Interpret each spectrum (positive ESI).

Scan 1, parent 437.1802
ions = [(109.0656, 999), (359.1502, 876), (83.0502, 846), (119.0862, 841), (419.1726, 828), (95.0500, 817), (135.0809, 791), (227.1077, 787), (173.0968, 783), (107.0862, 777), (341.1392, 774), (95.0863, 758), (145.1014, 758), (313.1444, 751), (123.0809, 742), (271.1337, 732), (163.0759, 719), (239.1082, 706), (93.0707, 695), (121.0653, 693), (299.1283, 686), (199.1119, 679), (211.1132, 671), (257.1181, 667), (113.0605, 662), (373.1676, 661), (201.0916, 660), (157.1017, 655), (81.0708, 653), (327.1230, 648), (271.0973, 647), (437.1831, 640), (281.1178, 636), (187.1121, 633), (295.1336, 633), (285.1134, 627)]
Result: Likely formula C22H28O9 ([M+H]+, ion C22H29O9+). (p = 0.83). Elutes at 401 s.

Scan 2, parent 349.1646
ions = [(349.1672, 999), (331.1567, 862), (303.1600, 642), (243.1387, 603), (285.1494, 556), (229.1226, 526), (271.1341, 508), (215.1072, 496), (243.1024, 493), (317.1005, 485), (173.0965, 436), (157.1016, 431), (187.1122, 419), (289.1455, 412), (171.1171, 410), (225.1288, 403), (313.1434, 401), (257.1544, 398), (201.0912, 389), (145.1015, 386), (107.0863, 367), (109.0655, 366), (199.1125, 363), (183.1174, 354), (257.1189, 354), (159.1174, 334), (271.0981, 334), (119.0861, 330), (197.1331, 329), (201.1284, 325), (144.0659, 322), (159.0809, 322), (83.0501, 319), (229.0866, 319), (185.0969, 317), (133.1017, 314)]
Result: The ion is C19H25O6+. Possibly formed in the source. (p = 1.00). Elutes at 402 s.

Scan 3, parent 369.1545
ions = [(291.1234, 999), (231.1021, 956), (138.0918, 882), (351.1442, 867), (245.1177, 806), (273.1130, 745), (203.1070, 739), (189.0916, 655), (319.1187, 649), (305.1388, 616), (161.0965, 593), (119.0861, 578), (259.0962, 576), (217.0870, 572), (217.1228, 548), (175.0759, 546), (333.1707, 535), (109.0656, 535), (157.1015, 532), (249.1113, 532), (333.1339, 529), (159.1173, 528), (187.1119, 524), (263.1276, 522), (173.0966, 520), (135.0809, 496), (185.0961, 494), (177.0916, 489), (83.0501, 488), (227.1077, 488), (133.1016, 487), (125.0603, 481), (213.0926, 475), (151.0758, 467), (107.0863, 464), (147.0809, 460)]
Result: Likely formula C18H24O8 ([M+H]+, ion C18H25O8+). (p = 0.96). Elutes at 403 s.

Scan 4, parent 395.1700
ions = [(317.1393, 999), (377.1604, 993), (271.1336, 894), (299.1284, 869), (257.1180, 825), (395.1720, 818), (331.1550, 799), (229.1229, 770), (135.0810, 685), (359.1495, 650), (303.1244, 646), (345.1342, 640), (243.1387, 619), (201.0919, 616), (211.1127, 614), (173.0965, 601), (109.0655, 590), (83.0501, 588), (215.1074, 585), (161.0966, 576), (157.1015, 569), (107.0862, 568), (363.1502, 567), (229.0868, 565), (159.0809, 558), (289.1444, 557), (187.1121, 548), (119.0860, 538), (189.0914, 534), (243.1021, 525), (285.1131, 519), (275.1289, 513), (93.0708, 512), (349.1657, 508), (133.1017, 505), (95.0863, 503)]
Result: Likely formula C20H26O8 ([M+H]+, ion C20H27O8+). (p = 0.91). Elutes at 399 s.

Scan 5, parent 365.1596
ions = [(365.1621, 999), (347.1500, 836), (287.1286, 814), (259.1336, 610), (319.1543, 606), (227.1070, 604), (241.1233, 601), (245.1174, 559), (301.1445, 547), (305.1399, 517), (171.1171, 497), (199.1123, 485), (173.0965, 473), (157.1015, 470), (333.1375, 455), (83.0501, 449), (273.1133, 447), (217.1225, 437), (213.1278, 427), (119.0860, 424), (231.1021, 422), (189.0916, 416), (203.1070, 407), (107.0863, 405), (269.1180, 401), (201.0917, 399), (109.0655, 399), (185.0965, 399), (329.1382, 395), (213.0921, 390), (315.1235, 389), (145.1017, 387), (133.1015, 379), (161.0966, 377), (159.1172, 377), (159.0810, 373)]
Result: The ion is C19H25O7+. (p = 1.00). Elutes at 402 s.

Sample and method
Listed for the study as a whole: Synechococcus, environmental samples
MS platform: Q Exactive
Sample metadata: method: Pos mode, MS2; material: marine DOM
Study: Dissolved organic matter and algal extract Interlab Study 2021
